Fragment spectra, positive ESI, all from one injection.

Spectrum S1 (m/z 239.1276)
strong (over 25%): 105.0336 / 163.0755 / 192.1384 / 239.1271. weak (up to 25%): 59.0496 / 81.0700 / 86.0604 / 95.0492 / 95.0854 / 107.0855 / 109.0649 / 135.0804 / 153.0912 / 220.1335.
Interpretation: Ion C13H19O4+, likely [M+H]+ of C13H18O4; structure open. Class: Benzene and substituted derivatives. Eluted at 4.2 min.
Peak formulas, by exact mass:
  59.0496 C3H7O+
  81.0700 C6H9+
  95.0492 C6H7O+
  95.0854 C7H11+
  105.0336 C7H5O+
  107.0855 C8H11+
  109.0649 C7H9O+
  135.0804 C9H11O+
  153.0912 C9H13O2+
  163.0755 C10H11O2+
  239.1271 C13H19O4+ precursor

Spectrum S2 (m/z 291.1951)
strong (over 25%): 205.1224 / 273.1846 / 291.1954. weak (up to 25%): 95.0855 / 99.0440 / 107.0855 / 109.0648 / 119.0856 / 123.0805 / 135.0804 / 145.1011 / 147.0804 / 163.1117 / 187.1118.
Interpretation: The ion is C18H27O3+. Eluted at 4.2 min.
Peak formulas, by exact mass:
  95.0855 C7H11+
  99.0440 C5H7O2+
  107.0855 C8H11+
  109.0648 C7H9O+
  119.0856 C9H11+
  135.0804 C9H11O+
  145.1011 C11H13+
  147.0804 C10H11O+
  163.1117 C11H15O+
  187.1118 C13H15O+
  205.1224 C13H17O2+
  273.1846 C18H25O2+
  291.1954 C18H27O3+ precursor

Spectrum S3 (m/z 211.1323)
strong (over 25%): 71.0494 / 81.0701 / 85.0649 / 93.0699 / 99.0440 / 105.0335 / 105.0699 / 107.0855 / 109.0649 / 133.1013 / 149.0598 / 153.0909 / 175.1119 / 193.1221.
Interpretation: The ion is C12H19O3+. Eluted at 4.3 min.
Peak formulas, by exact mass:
  71.0494 C4H7O+
  81.0701 C6H9+
  85.0649 C5H9O+
  93.0699 C7H9+
  99.0440 C5H7O2+
  105.0335 C7H5O+
  105.0699 C8H9+
  107.0855 C8H11+
  109.0649 C7H9O+
  149.0598 C9H9O2+
  153.0909 C9H13O2+
  175.1119 C12H15O+
  193.1221 C12H17O2+

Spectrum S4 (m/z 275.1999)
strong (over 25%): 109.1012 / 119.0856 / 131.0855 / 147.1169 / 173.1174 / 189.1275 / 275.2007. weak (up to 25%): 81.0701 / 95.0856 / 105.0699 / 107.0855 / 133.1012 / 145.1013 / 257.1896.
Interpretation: The ion is C18H27O2+. Eluted at 4.3 min.
Peak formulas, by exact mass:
  81.0701 C6H9+
  95.0856 C7H11+
  105.0699 C8H9+
  107.0855 C8H11+
  109.1012 C8H13+
  119.0856 C9H11+
  131.0855 C10H11+
  145.1013 C11H13+
  147.1169 C11H15+
  189.1275 C13H17O+
  257.1896 C18H25O+
  275.2007 C18H27O2+ precursor

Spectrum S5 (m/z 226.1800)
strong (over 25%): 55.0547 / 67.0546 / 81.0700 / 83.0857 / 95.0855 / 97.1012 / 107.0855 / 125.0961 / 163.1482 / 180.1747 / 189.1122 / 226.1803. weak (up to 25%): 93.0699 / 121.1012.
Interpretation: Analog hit: FA 13:1;O2 | [M+H-H2O]+ | delta -0.9840 | +HN -O. That gives C13H24NO2+. Likely change: O replaced by NH (such as acid to amide). The formula is firmer than the structure. Eluted at 4.3 min.
Peak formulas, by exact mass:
  55.0547 C4H7+
  67.0546 C5H7+
  81.0700 C6H9+
  83.0857 C6H11+
  93.0699 C7H9+
  95.0855 C7H11+
  97.1012 C7H13+
  107.0855 C8H11+
  163.1482 C12H19+
  180.1747 C12H22N+
  226.1803 C13H24NO2+ precursor

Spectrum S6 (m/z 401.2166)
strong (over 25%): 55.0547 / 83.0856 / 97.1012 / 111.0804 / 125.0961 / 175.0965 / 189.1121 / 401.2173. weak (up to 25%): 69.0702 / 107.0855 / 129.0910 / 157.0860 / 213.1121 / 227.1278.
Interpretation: Best ion formula, uncertain: C20H33O8+. Eluted at 4.3 min.
Peak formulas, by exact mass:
  55.0547 C4H7+
  69.0702 C5H9+
  83.0856 C6H11+
  97.1012 C7H13+
  107.0855 C8H11+
  111.0804 C7H11O+
  129.0910 C7H13O2+
  157.0860 C8H13O3+
  175.0965 C8H15O4+
  189.1121 C9H17O4+
  213.1121 C11H17O4+
  227.1278 C12H19O4+
  401.2173 C20H33O8+ precursor

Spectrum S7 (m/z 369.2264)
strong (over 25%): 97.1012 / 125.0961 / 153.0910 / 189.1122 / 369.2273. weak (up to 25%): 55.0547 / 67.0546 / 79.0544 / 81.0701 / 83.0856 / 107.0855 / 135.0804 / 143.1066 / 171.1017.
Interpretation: The ion is C20H33O6+. Eluted at 4.4 min.
Peak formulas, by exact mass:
  55.0547 C4H7+
  67.0546 C5H7+
  79.0544 C6H7+
  81.0701 C6H9+
  83.0856 C6H11+
  97.1012 C7H13+
  107.0855 C8H11+
  135.0804 C9H11O+
  143.1066 C8H15O2+
  153.0910 C9H13O2+
  171.1017 C9H15O3+
  189.1122 C9H17O4+
  369.2273 C20H33O6+ precursor

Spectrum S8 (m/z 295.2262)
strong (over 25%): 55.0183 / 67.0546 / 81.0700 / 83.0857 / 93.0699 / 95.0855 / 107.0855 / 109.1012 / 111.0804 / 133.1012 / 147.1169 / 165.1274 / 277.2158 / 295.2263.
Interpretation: The ion is C18H31O3+. Eluted at 4.4 min.
Peak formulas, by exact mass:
  55.0183 C3H3O+
  67.0546 C5H7+
  81.0700 C6H9+
  83.0857 C6H11+
  93.0699 C7H9+
  95.0855 C7H11+
  107.0855 C8H11+
  109.1012 C8H13+
  111.0804 C7H11O+
  147.1169 C11H15+
  165.1274 C11H17O+
  277.2158 C18H29O2+
  295.2263 C18H31O3+ precursor

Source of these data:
Mass spectrometer: Q Exactive
Sample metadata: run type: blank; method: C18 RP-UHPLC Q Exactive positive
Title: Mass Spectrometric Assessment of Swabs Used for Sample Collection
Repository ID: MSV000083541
